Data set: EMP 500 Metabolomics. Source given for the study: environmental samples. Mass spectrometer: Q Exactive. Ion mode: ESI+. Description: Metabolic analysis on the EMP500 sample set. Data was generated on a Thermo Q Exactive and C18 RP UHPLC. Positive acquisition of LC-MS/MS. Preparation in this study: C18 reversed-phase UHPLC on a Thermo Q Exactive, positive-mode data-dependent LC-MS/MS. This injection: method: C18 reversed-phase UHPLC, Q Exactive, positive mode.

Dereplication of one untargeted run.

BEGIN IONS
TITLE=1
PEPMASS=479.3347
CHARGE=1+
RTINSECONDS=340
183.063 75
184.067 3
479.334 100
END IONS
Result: The ion is C26H48NaO6+.
Peak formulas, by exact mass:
183.063: C7H12NaO4+
479.334: C26H48NaO6+ precursor

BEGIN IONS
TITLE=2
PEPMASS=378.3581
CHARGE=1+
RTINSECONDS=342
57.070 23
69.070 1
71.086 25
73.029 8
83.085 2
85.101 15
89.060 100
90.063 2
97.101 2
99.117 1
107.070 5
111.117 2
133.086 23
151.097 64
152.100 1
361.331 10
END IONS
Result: C21H48NO4+; most likely C21H44O4 as [M+NH4]+. No structure assigned. Likely class: Organooxygen compounds.
Structure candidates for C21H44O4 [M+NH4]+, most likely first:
0.57 2-[2-(2-pentadecoxyethoxy)ethoxy]ethanol, CCCCCCCCCCCCCCCOCCOCCOCCO
0.43 something else
Peak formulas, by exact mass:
57.070: C4H9+
71.086: C5H11+
73.029: C3H5O2+
85.101: C6H13+
107.070: C4H11O3+
151.097: C6H15O4+
361.331: C21H45O4+

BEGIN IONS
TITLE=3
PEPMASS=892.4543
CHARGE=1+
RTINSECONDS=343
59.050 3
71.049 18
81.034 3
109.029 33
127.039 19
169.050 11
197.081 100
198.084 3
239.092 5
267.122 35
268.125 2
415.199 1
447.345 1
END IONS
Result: C42H70NO19+; most likely C42H66O19 as [M+NH4]+. No structure assigned. Likely class: Organooxygen compounds.
Structure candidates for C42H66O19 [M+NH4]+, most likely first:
0.19 CC(=O)OC1C(OC(=O)C(C)C)C(COC(=O)C(C)C)OC1(COC(=O)C(C)C)OC1OC(COC(=O)C(C)C)C(OC(=O)C(C)C)C(OC(=O)C(C)C)C1OC(=O)C(C)C
0.05 CC(=O)OCC1OC(OC2OC(COC(=O)C(C)C)C(OC(=O)C(C)C)C(OC(=O)C(C)C)C2OC(=O)C(C)C)C(OC(=O)C(C)C)C(OC(=O)C(C)C)C1OC(=O)C(C)C
0.04 CC(=O)OC1C(COC(=O)C(C)C)OC(OC2OC(COC(=O)C(C)C)C(OC(=O)C(C)C)C(OC(=O)C(C)C)C2OC(=O)C(C)C)C(OC(=O)C(C)C)C1OC(=O)C(C)C
0.72 something else
Peak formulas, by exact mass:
71.049: C4H7O+
109.029: C6H5O2+
127.039: C6H7O3+
169.050: C8H9O4+
197.081: C10H13O4+
239.092: C12H15O5+
267.122: C14H19O5+

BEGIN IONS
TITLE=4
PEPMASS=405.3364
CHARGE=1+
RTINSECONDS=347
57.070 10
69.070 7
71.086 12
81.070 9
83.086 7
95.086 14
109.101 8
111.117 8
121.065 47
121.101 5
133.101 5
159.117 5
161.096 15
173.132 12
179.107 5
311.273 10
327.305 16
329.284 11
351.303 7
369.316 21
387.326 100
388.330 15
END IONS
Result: The ion is C26H45O3+.
Peak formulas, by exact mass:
57.070: C4H9+
69.070: C5H9+
71.086: C5H11+
81.070: C6H9+
83.086: C6H11+
95.086: C7H11+
109.101: C8H13+
111.117: C8H15+
121.065: C8H9O+
121.101: C9H13+
133.101: C10H13+
159.117: C12H15+
161.096: C11H13O+
173.132: C13H17+
179.107: C11H15O2+
311.273: C23H35+
327.305: C24H39+
329.284: C23H37O+
369.316: C26H41O+
387.326: C26H43O2+

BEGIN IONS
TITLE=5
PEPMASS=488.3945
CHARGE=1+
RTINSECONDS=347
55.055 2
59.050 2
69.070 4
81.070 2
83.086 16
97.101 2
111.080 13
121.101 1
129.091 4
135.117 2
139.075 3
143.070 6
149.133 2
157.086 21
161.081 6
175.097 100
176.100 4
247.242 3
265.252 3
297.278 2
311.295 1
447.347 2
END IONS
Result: C27H54NO6+; most likely C27H50O6 as [M+NH4]+. No structure assigned. Likely class: Fatty Acyls.
Peak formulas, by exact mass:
83.086: C6H11+
111.080: C7H11O+
143.070: C7H11O3+
157.086: C8H13O3+
161.081: C7H13O4+
175.097: C8H15O4+

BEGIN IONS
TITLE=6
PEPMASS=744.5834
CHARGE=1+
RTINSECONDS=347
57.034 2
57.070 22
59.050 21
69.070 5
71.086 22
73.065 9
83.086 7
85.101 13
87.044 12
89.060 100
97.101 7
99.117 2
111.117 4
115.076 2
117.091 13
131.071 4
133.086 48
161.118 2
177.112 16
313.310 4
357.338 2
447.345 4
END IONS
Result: C38H82NO12+; most likely C38H78O12 as [M+NH4]+. No structure assigned.
Structure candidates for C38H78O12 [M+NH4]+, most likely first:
0.44 CCCCCCCCCCCCCCCCOCCOCCOCCOCCOCCOCCOCCOCCOCCOCCOCCO
0.56 something else
Peak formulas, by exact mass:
57.070: C4H9+
59.050: C3H7O+
69.070: C5H9+
71.086: C5H11+
73.065: C4H9O+
83.086: C6H11+
85.101: C6H13+
87.044: C4H7O2+
89.060: C4H9O2+
97.101: C7H13+
117.091: C6H13O2+
131.071: C6H11O3+
133.086: C6H13O3+
177.112: C8H17O4+
313.310: C20H41O2+

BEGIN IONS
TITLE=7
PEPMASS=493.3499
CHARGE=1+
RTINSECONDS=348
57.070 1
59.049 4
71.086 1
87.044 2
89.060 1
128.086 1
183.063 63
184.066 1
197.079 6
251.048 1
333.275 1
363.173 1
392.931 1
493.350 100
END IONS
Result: C27H50NaO6+; most likely C27H50O6 as [M+Na]+. No structure assigned. This ion alone may not settle the call.
Peak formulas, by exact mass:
59.049: C3H7O+
183.063: C7H12NaO4+
197.079: C8H14NaO4+
493.350: C27H50NaO6+ precursor

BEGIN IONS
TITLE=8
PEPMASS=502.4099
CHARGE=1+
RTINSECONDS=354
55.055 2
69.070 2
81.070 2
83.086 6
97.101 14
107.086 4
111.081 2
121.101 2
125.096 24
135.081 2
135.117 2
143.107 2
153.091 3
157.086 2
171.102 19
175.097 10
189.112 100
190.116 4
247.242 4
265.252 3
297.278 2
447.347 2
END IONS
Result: C28H56NO6+; most likely C28H52O6 as [M+NH4]+. No structure assigned.
Peak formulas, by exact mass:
83.086: C6H11+
97.101: C7H13+
125.096: C8H13O+
171.102: C9H15O3+
175.097: C8H15O4+
189.112: C9H17O4+

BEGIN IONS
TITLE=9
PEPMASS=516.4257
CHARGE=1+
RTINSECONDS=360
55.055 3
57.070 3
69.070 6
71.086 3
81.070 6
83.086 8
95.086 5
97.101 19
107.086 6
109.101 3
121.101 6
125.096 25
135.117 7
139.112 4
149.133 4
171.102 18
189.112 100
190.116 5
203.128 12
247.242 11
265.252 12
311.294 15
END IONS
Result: C29H58NO6+; most likely C29H54O6 as [M+NH4]+. No structure assigned. Likely class: Fatty Acyls.
Peak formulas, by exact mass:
69.070: C5H9+
81.070: C6H9+
83.086: C6H11+
95.086: C7H11+
97.101: C7H13+
107.086: C8H11+
121.101: C9H13+
125.096: C8H13O+
135.117: C10H15+
139.112: C9H15O+
149.133: C11H17+
171.102: C9H15O3+
189.112: C9H17O4+
203.128: C10H19O4+
247.242: C18H31+
265.252: C18H33O+
311.294: C20H39O2+
